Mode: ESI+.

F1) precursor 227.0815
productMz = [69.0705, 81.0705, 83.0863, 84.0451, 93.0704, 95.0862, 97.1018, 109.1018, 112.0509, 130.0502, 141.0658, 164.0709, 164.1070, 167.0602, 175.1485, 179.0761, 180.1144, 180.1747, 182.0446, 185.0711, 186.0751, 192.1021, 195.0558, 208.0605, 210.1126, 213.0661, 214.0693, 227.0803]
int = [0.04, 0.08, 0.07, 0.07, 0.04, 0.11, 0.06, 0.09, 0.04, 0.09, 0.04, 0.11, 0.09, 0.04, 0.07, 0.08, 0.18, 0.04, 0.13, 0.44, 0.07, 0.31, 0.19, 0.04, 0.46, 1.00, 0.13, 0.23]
annotation = ["", "", "", "C4H6NO+ (C9H5NO lost)", "", "", "", "", "", "", "", "", "", "", "", "", "", "", "", "C11H9N2O+ (C2H2O lost)", "", "", "C12H7N2O+ (CH4O lost)", "", "", "C12H9N2O2+ (CH2 lost)", "", "C13H11N2O2+ (precursor)"]
Which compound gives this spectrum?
Likely formula C13H10N2O2 ([M+H]+, ion C13H11N2O2+). Observed at 5.4 min.
Possible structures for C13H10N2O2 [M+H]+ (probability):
  0.16 COC(=O)c1nccc2c1[nH]c1ccccc12
  0.09 COC(=O)c1cc2c3ccccc3nc-2c[nH]1 (in silico)
  0.75 other

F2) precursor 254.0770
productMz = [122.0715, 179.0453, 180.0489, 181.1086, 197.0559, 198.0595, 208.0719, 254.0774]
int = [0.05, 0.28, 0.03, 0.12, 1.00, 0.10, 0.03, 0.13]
annotation = ["C6H8N3+ (C4H4O5 lost)", "C8H7N2O3+ (C2H5NO2 lost)", "", "", "C8H9N2O4+ (C2H3NO lost)", "", "", "C10H12N3O5+ (precursor)"]
What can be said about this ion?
Likely formula C10H11N3O5 ([M+H]+, ion C10H12N3O5+). Likely class: Carboxylic acids and derivatives. Observed at 5.4 min.
Possible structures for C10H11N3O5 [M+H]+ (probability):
  0.15 O=C(O)CNC(=O)c1c(O)nc2n(c1=O)CCC2 (in silico)
  0.03 O=C(O)CNC(=O)c1c(O)c2c([nH]c1=O)CNC2
  0.82 other

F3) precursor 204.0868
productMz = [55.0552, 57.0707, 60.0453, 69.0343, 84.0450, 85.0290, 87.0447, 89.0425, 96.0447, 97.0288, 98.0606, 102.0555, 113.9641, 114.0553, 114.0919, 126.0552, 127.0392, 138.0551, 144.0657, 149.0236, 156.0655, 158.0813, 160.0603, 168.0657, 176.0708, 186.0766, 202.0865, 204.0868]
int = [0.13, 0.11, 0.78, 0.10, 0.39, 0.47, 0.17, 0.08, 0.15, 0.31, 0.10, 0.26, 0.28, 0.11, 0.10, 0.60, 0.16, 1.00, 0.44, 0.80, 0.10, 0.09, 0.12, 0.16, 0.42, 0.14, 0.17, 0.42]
annotation = ["C4H7+ (C4H7NO5 lost)", "C4H9+ (C4H5NO5 lost)", "C2H6NO+ (C6H8O4 lost)", "C4H5O+ (C4H9NO4 lost)", "C4H6NO+ (C4H8O4 lost)", "C4H5O2+ (C4H9NO3 lost)", "C4H7O2+ (C4H7NO3 lost)", "", "C5H6NO+ (C3H8O4 lost)", "C5H5O2+ (C3H9NO3 lost)", "C5H8NO+ (C3H6O4 lost)", "C4H8NO2+ (C4H6O3 lost)", "", "C5H8NO2+ (C3H6O3 lost)", "C6H12NO+ (C2H2O4 lost)", "C6H8NO2+ (C2H6O3 lost)", "C6H7O3+ (C2H7NO2 lost)", "C7H8NO2+ (CH6O3 lost)", "C6H10NO3+ (C2H4O2 lost)", "", "C7H10NO3+ (CH4O2 lost)", "C7H12NO3+ (CH2O2 lost)", "C6H10NO4+ (C2H4O lost)", "C8H10NO3+ (2 H2O lost)", "", "C8H12NO4+ (H2O lost)", "", "C8H14NO5+ (precursor)"]
Which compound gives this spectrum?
The ion is C8H14NO5+. Likely class: Organooxygen compounds. Observed at 5.4 min.

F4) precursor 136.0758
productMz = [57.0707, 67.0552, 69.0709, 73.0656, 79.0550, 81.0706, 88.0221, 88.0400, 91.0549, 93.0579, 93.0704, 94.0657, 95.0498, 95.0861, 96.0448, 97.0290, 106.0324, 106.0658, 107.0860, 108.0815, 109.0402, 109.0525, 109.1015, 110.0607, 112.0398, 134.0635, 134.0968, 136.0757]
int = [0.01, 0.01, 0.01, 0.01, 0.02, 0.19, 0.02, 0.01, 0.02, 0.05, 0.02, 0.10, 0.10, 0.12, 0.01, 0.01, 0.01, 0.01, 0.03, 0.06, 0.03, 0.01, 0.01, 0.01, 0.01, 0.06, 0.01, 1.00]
annotation = ["", "C5H7+ (C3H3NO lost)", "C5H9+ (C3HNO lost)", "", "C6H7+ (C2H3NO lost)", "C6H9+ (C2HNO lost)", "", "", "C7H7+ (CH3NO lost)", "C6H7N+•", "C7H9+ (HNCO lost)", "C6H8N+ (C2H2O lost)", "C6H7O+ (C2H3N lost)", "", "", "", "", "C7H8N+ (CH2O lost)", "", "C7H10N+ (CO lost)", "", "", "", "C6H8NO+ (C2H2 lost)", "", "", "", "C8H10NO+ (precursor)"]
Which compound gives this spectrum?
The ion is C8H10NO+. Observed at 5.5 min.

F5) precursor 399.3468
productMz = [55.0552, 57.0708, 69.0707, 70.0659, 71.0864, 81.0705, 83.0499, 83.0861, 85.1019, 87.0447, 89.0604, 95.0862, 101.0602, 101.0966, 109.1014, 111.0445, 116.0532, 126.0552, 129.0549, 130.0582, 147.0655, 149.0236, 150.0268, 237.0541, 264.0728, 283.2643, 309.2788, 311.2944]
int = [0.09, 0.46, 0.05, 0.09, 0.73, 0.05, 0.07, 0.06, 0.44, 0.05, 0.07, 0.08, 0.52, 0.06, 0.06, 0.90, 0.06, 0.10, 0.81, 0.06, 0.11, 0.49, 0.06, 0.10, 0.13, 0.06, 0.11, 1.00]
annotation = ["C4H7+", "C4H9+", "C5H9+", "", "C5H11+", "C6H9+", "C5H7O+", "C6H11+", "C6H13+", "C4H7O2+", "", "C7H11+", "C5H9O2+", "C6H13O+", "C8H13+", "C6H7O2+", "", "", "C6H9O3+", "", "C6H11O4+", "", "", "", "", "C18H35O2+ (C6H12O2 lost)", "C20H37O2+ (C4H10O2 lost)", "C20H39O2+ (C4H8O2 lost)"]
Identity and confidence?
Likely formula C24H46O4 ([M+H]+, ion C24H47O4+). Likely class: Fatty Acyls. Observed at 5.5 min.

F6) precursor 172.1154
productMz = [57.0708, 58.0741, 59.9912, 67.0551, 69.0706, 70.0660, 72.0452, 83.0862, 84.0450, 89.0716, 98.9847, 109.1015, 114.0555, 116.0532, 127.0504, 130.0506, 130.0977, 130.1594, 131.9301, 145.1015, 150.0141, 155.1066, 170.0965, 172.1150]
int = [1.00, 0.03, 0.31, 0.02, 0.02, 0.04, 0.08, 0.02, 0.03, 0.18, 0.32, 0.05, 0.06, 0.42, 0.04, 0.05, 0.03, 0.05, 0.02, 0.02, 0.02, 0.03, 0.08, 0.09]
annotation = ["C4H9+ (C5H9NS lost)", "", "CH2NS+ (C8H16 lost)", "", "", "", "", "", "", "", "", "C8H13+ (CH5NS lost)", "", "C5H10NS+ (C4H8 lost)", "", "", "", "", "", "", "", "", "", "C9H18NS+ (precursor)"]
What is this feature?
Likely formula C9H17NS ([M+H]+, ion C9H18NS+). Observed at 5.5 min.
Possible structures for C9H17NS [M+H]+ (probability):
  0.15 CC(C)CCCCCN=C=S (in silico)
  0.09 1-isothiocyanato-2,4,4-trimethylpentane, CC(CN=C=S)CC(C)(C)C
  0.07 2-isothiocyanato-2,4,4-trimethylpentane, CC(C)(C)CC(C)(C)N=C=S
  0.69 other

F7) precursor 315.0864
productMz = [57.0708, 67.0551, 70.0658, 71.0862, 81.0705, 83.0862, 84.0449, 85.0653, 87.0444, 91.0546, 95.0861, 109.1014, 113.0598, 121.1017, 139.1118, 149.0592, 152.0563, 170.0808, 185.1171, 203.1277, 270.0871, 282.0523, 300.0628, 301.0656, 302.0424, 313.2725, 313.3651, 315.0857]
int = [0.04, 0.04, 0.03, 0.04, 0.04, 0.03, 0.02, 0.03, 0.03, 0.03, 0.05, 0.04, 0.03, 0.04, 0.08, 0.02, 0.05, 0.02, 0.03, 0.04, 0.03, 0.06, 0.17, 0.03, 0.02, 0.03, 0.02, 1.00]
annotation = ["", "C5H7+", "", "", "C6H9+", "", "", "C5H9O+", "C4H7O2+", "C7H7+", "", "", "C6H9O2+", "", "", "C9H9O2+ (C8H6O4 lost)", "", "", "", "", "", "C16H10O5+•", "C16H12O6+•", "", "", "", "", "C17H15O6+ (precursor)"]
Identity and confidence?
Formula only (level 4): C17H14O6, [M+H]+. Observed at 5.6 min.

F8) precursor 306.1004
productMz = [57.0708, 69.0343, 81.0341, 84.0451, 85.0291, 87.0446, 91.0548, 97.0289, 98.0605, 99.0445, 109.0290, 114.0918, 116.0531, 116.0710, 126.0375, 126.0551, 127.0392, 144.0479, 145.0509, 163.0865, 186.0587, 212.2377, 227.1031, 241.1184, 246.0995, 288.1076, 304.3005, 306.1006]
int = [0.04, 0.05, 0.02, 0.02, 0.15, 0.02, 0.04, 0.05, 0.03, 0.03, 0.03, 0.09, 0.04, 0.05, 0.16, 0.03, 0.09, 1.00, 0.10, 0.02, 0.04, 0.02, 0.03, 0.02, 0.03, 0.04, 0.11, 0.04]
annotation = ["", "C4H5O+", "", "", "C4H5O2+", "", "", "C5H5O2+", "", "", "", "C6H12NO+ (C6H8O5S lost)", "", "C5H10NO2+ (C7H10O4S lost)", "C6H8NS+ (C6H12O6 lost)", "", "C6H7O3+ (C6H13NO3S lost)", "C6H10NOS+ (C6H10O5 lost)", "", "", "", "", "", "", "", "", "", "C12H20NO6S+ (precursor)"]
What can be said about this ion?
Likely formula C12H19NO6S ([M+H]+, ion C12H20NO6S+). Observed at 5.6 min.
Possible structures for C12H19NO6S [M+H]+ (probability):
  0.21 Cc1ncsc1CCOC1OC(CO)C(O)C(O)C1O (in silico)
  0.03 Cc1csc(CCOC2OC(CO)C(O)C(O)C2O)n1
  0.76 other

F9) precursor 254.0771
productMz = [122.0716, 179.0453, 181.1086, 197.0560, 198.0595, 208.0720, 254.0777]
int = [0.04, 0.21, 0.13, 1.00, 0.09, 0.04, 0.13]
annotation = ["C6H8N3+ (C4H4O5 lost)", "C8H7N2O3+ (C2H5NO2 lost)", "", "C8H9N2O4+ (C2H3NO lost)", "", "", "C10H12N3O5+ (precursor)"]
Annotation?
Likely formula C10H11N3O5 ([M+H]+, ion C10H12N3O5+). Likely class: Carboxylic acids and derivatives. Observed at 5.6 min.
Possible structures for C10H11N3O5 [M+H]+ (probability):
  0.15 O=C(O)CNC(=O)c1c(O)nc2n(c1=O)CCC2 (in silico)
  0.03 O=C(O)CNC(=O)c1c(O)c2c([nH]c1=O)CNC2
  0.82 other

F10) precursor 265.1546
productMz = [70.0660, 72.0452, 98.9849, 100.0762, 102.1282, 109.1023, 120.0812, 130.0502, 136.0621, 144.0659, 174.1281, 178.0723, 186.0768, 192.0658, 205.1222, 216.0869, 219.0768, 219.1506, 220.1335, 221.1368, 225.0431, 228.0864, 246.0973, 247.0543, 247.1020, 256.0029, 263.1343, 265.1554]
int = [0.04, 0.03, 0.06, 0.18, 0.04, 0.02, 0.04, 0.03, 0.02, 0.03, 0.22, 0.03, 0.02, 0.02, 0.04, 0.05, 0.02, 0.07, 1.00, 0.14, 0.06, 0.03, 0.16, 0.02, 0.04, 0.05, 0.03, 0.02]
annotation = ["", "", "", "C5H10NO+ (C9H11NO2 lost)", "", "", "C8H10N+ (C6H11NO3 lost)", "", "", "", "C12H16N+ (C2H5NO3 lost)", "", "", "", "C13H17O2+ (CH4N2O lost)", "", "", "C13H19N2O+ (CH2O2 lost)", "C13H18NO2+ (CH3NO lost)", "", "", "", "", "", "", "", "", "C14H21N2O3+ (precursor)"]
Best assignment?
Likely formula C14H20N2O3 ([M+H]+, ion C14H21N2O3+). Likely class: Carboxylic acids and derivatives. Observed at 5.6 min.

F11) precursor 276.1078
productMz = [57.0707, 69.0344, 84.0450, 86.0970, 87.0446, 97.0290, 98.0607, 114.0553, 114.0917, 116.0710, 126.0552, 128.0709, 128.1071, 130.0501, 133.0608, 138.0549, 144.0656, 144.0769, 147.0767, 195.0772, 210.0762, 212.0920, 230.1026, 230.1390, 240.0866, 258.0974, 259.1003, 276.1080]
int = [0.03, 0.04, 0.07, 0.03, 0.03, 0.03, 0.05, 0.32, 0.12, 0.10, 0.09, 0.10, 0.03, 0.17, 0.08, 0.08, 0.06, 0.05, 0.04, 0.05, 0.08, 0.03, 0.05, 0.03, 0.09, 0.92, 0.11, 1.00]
annotation = ["", "C4H5O+", "C4H6NO+ (C7H12O6 lost)", "", "", "", "C5H8NO+ (C6H10O6 lost)", "C5H8NO2+ (C6H10O5 lost)", "C6H12NO+ (C5H6O6 lost)", "C5H10NO2+ (C6H8O5 lost)", "C6H8NO2+ (C5H10O5 lost)", "C6H10NO2+ (C5H8O5 lost)", "", "C5H8NO3+ (C6H10O4 lost)", "", "C7H8NO2+ (C4H10O5 lost)", "C6H10NO3+ (C5H8O4 lost)", "", "", "", "C10H12NO4+ (CH6O3 lost)", "", "C10H16NO5+ (CH2O2 lost)", "", "C11H14NO5+ (2 H2O lost)", "C11H16NO6+ (H2O lost)", "", "C11H18NO7+ (precursor)"]
What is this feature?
Likely formula C11H17NO7 ([M+H]+, ion C11H18NO7+). Observed at 5.7 min.

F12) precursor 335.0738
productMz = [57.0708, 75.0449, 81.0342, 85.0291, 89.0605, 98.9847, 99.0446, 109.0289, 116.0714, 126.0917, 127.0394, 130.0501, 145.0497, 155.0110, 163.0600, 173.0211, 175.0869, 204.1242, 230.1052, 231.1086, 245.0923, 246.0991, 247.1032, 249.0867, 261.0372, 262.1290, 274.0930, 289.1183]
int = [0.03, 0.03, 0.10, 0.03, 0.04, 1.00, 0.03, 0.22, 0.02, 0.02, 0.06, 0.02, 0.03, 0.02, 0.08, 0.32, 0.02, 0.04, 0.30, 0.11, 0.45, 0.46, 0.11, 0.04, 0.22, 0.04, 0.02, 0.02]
annotation = ["", "", "C5H5O+", "", "C4H9O2+", "H4O4P+", "", "C6H5O2+", "", "", "C6H7O3+", "", "", "", "C6H11O5+ (C3H9O6P lost)", "C3H10O6P+ (C6H10O5 lost)", "", "", "", "", "", "", "", "", "C6H14O9P+ (C3H6O2 lost)", "", "", ""]
Annotation?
Likely formula C9H19O11P ([M+H]+, ion C9H20O11P+). Observed at 5.7 min.

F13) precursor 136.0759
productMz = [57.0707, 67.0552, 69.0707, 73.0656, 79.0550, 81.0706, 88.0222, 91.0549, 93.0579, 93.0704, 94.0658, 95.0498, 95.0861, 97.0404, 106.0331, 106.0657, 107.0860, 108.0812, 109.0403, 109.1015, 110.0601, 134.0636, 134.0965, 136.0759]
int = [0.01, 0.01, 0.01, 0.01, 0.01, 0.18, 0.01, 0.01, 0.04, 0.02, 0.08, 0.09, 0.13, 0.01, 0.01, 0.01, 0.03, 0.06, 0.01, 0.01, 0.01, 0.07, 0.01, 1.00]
annotation = ["", "C5H7+ (C3H3NO lost)", "C5H9+ (C3HNO lost)", "", "C6H7+ (C2H3NO lost)", "C6H9+ (C2HNO lost)", "", "C7H7+ (CH3NO lost)", "C6H7N+•", "C7H9+ (HNCO lost)", "C6H8N+ (C2H2O lost)", "C6H7O+ (C2H3N lost)", "", "", "", "C7H8N+ (CH2O lost)", "", "C7H10N+ (CO lost)", "", "", "", "", "", "C8H10NO+ (precursor)"]
What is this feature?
The ion is C8H10NO+. Observed at 5.7 min.

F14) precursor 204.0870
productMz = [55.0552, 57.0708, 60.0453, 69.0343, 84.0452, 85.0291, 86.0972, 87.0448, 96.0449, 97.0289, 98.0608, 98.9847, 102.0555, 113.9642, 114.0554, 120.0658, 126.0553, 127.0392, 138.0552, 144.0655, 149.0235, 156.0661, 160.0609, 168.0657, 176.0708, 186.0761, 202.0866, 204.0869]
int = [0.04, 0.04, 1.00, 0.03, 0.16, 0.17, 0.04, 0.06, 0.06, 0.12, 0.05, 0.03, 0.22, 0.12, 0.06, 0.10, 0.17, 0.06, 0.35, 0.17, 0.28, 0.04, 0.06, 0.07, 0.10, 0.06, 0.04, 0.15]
annotation = ["", "C4H9+ (C4H5NO5 lost)", "C2H6NO+ (C6H8O4 lost)", "", "C4H6NO+ (C4H8O4 lost)", "C4H5O2+ (C4H9NO3 lost)", "", "C4H7O2+ (C4H7NO3 lost)", "C5H6NO+ (C3H8O4 lost)", "C5H5O2+ (C3H9NO3 lost)", "C5H8NO+ (C3H6O4 lost)", "", "C4H8NO2+ (C4H6O3 lost)", "", "C5H8NO2+ (C3H6O3 lost)", "C4H10NO3+ (C4H4O2 lost)", "C6H8NO2+ (C2H6O3 lost)", "C6H7O3+ (C2H7NO2 lost)", "C7H8NO2+ (CH6O3 lost)", "C6H10NO3+ (C2H4O2 lost)", "", "", "C6H10NO4+ (C2H4O lost)", "C8H10NO3+ (2 H2O lost)", "", "C8H12NO4+ (H2O lost)", "", "C8H14NO5+ (precursor)"]
What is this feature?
The ion is C8H14NO5+. Observed at 5.7 min.

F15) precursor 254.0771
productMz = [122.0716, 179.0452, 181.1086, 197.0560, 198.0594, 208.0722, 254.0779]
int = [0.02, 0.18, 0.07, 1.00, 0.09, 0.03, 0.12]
annotation = ["", "C8H7N2O3+ (C2H5NO2 lost)", "", "C8H9N2O4+ (C2H3NO lost)", "", "", "C10H12N3O5+ (precursor)"]
Annotation?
Likely formula C10H11N3O5 ([M+H]+, ion C10H12N3O5+). Likely class: Carboxylic acids and derivatives. Observed at 5.8 min.
Possible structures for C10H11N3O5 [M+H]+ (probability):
  0.15 O=C(O)CNC(=O)c1c(O)nc2n(c1=O)CCC2 (in silico)
  0.03 O=C(O)CNC(=O)c1c(O)c2c([nH]c1=O)CNC2
  0.82 other

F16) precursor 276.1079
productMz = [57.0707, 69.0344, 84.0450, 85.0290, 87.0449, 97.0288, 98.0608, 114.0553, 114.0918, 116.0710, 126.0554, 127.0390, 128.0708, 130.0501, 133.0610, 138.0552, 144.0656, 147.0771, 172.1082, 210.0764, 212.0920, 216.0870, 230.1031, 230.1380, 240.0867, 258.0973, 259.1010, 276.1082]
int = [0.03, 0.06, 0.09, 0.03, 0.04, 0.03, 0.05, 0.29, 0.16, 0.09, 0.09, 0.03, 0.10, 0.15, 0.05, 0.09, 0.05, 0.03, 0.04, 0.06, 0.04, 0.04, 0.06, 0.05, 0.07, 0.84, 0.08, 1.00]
annotation = ["", "C4H5O+", "C4H6NO+ (C7H12O6 lost)", "", "C4H7O2+ (C7H11NO5 lost)", "C5H5O2+ (C6H13NO5 lost)", "C5H8NO+ (C6H10O6 lost)", "C5H8NO2+ (C6H10O5 lost)", "C6H12NO+ (C5H6O6 lost)", "C5H10NO2+ (C6H8O5 lost)", "C6H8NO2+ (C5H10O5 lost)", "", "C6H10NO2+ (C5H8O5 lost)", "C5H8NO3+ (C6H10O4 lost)", "", "C7H8NO2+ (C4H10O5 lost)", "C6H10NO3+ (C5H8O4 lost)", "", "", "C10H12NO4+ (CH6O3 lost)", "C10H14NO4+ (CH2O2 + H2O lost)", "C9H14NO5+ (C2H4O2 lost)", "C10H16NO5+ (CH2O2 lost)", "", "C11H14NO5+ (2 H2O lost)", "C11H16NO6+ (H2O lost)", "", "C11H18NO7+ (precursor)"]
Annotation?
Likely formula C11H17NO7 ([M+H]+, ion C11H18NO7+). Observed at 5.8 min.

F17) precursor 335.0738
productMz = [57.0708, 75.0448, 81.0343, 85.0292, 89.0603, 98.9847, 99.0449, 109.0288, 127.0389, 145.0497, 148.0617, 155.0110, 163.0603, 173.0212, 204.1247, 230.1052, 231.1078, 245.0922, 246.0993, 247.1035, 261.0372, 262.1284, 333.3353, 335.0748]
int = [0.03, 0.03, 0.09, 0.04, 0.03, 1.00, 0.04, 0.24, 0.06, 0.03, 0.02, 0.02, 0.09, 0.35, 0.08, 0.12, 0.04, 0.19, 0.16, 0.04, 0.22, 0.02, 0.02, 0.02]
annotation = ["", "", "C5H5O+", "", "", "H4O4P+", "", "C6H5O2+", "C6H7O3+", "", "", "", "C6H11O5+ (C3H9O6P lost)", "C3H10O6P+ (C6H10O5 lost)", "", "", "", "", "", "", "C6H14O9P+ (C3H6O2 lost)", "", "", "C9H20O11P+ (precursor)"]
Which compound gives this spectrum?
Likely formula C9H19O11P ([M+H]+, ion C9H20O11P+). Likely class: Glycerophospholipids. Observed at 5.8 min.
Possible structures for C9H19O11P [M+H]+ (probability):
  0.24 Glycerylphosphoinositol, O=P(O)(OCC(O)CO)OC1C(O)C(O)C(O)C(O)C1O
  0.04 O=P(O)(OCC(O)CO)OC1OC(CO)C(O)C(O)C1O
  0.03 O=P(O)(OC(CO)CO)OC1C(O)C(O)C(O)C(O)C1O (in silico)
  0.69 other

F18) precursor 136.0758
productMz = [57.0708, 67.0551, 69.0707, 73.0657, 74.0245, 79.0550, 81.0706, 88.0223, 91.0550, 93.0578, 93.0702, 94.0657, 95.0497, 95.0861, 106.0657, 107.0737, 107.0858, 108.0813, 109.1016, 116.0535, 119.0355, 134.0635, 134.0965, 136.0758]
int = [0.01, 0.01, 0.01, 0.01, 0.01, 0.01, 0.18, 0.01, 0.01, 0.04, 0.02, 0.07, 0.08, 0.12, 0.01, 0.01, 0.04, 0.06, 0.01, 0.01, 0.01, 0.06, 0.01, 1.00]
annotation = ["", "C5H7+ (C3H3NO lost)", "C5H9+ (C3HNO lost)", "", "", "C6H7+ (C2H3NO lost)", "C6H9+ (C2HNO lost)", "", "C7H7+ (CH3NO lost)", "C6H7N+•", "C7H9+ (HNCO lost)", "C6H8N+ (C2H2O lost)", "C6H7O+ (C2H3N lost)", "", "C7H8N+ (CH2O lost)", "", "", "C7H10N+ (CO lost)", "", "", "", "", "", "C8H10NO+ (precursor)"]
Which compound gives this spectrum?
The ion is C8H10NO+. Observed at 5.9 min.

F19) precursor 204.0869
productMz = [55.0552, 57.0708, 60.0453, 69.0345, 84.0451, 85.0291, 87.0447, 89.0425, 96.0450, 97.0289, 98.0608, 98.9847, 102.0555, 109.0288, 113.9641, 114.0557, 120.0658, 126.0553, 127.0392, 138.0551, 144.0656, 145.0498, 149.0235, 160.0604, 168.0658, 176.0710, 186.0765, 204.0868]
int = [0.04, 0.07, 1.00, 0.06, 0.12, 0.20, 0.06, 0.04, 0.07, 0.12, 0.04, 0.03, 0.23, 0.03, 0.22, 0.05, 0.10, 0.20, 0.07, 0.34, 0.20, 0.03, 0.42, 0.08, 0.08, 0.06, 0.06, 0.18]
annotation = ["", "C4H9+ (C4H5NO5 lost)", "C2H6NO+ (C6H8O4 lost)", "C4H5O+ (C4H9NO4 lost)", "C4H6NO+ (C4H8O4 lost)", "C4H5O2+ (C4H9NO3 lost)", "C4H7O2+ (C4H7NO3 lost)", "", "C5H6NO+ (C3H8O4 lost)", "C5H5O2+ (C3H9NO3 lost)", "C5H8NO+ (C3H6O4 lost)", "", "C4H8NO2+ (C4H6O3 lost)", "", "", "C5H8NO2+ (C3H6O3 lost)", "C4H10NO3+ (C4H4O2 lost)", "C6H8NO2+ (C2H6O3 lost)", "C6H7O3+ (C2H7NO2 lost)", "C7H8NO2+ (CH6O3 lost)", "C6H10NO3+ (C2H4O2 lost)", "", "", "C6H10NO4+ (C2H4O lost)", "C8H10NO3+ (2 H2O lost)", "", "C8H12NO4+ (H2O lost)", "C8H14NO5+ (precursor)"]
Which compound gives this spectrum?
The ion is C8H14NO5+. Observed at 5.9 min.

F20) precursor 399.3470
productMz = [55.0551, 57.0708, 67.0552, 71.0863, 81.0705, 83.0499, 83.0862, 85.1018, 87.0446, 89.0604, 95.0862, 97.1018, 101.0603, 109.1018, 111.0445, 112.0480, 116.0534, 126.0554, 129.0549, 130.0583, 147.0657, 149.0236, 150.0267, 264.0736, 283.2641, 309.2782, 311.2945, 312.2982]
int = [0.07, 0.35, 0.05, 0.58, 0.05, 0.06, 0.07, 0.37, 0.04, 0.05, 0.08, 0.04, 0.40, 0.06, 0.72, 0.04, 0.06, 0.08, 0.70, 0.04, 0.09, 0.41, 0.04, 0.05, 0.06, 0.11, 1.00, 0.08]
annotation = ["C4H7+", "C4H9+", "C5H7+", "C5H11+", "C6H9+", "C5H7O+", "C6H11+", "C6H13+", "", "", "C7H11+", "C7H13+", "C5H9O2+", "C8H13+", "C6H7O2+", "", "", "", "C6H9O3+", "", "C6H11O4+", "", "", "", "C18H35O2+ (C6H12O2 lost)", "", "C20H39O2+ (C4H8O2 lost)", ""]
What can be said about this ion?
Likely formula C24H46O4 ([M+H]+, ion C24H47O4+). Likely class: Fatty Acyls. Observed at 5.9 min.

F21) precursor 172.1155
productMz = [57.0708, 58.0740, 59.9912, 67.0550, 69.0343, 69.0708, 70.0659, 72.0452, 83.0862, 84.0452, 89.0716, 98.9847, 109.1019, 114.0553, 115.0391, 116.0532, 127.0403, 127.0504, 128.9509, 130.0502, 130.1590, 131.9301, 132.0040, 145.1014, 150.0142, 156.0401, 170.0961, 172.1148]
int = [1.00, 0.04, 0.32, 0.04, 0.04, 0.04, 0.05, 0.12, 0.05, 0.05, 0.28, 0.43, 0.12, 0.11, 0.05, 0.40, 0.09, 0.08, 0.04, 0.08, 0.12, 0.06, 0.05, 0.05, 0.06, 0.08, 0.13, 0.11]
annotation = ["C4H9+ (C5H9NS lost)", "", "CH2NS+ (C8H16 lost)", "C5H7+ (C4H11NS lost)", "", "C5H9+ (C4H9NS lost)", "C4H8N+ (C5H10S lost)", "", "C6H11+ (C3H7NS lost)", "", "", "", "C8H13+ (CH5NS lost)", "", "", "C5H10NS+ (C4H8 lost)", "", "", "", "", "", "", "", "", "", "", "", "C9H18NS+ (precursor)"]
What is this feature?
Likely formula C9H17NS ([M+H]+, ion C9H18NS+). Observed at 5.9 min.
Possible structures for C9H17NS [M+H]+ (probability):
  0.15 CC(C)CCCCCN=C=S (in silico)
  0.09 1-isothiocyanato-2,4,4-trimethylpentane, CC(CN=C=S)CC(C)(C)C
  0.07 2-isothiocyanato-2,4,4-trimethylpentane, CC(C)(C)CC(C)(C)N=C=S
  0.69 other

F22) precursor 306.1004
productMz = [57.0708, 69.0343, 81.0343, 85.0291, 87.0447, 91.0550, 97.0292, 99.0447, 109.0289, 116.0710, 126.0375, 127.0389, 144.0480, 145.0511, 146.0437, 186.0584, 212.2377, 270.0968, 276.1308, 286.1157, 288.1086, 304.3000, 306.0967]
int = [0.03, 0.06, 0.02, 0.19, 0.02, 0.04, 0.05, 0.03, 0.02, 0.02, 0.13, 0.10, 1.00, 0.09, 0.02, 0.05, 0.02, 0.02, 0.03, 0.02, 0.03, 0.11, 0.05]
annotation = ["", "C4H5O+", "", "C4H5O2+", "", "", "C5H5O2+", "", "", "", "C6H8NS+ (C6H12O6 lost)", "C6H7O3+ (C6H13NO3S lost)", "C6H10NOS+ (C6H10O5 lost)", "", "", "C8H12NO2S+ (C4H8O4 lost)", "", "", "", "", "", "", ""]
What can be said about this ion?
Likely formula C12H19NO6S ([M+H]+, ion C12H20NO6S+). Observed at 6.0 min.
Possible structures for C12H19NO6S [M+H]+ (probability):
  0.21 Cc1ncsc1CCOC1OC(CO)C(O)C(O)C1O (in silico)
  0.03 Cc1csc(CCOC2OC(CO)C(O)C(O)C2O)n1
  0.76 other

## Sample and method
Source: Streptomyces nojiriensis
Mass spectrometer: Q Exactive HF
Preparation in this study: Culture extract analysed by LC-MS/MS on a Q Exactive HF; HPLC with UV detection at 310 and 420 nm; molecular networking on GNPS.
Genotype: wild type
Material: culture extract
Genome: CP071139
Strain: JCM 3382
Dataset: LC-MS/MS analaysis of Streptomyces nojiriensis JCM 3382 for secondary metabolite screening
Tags: Streptomyces nojiriensis JCM 3382, antibiotics, nojirimycin, biosynthetic gene cluster, secondary metabolism, comparative genomics
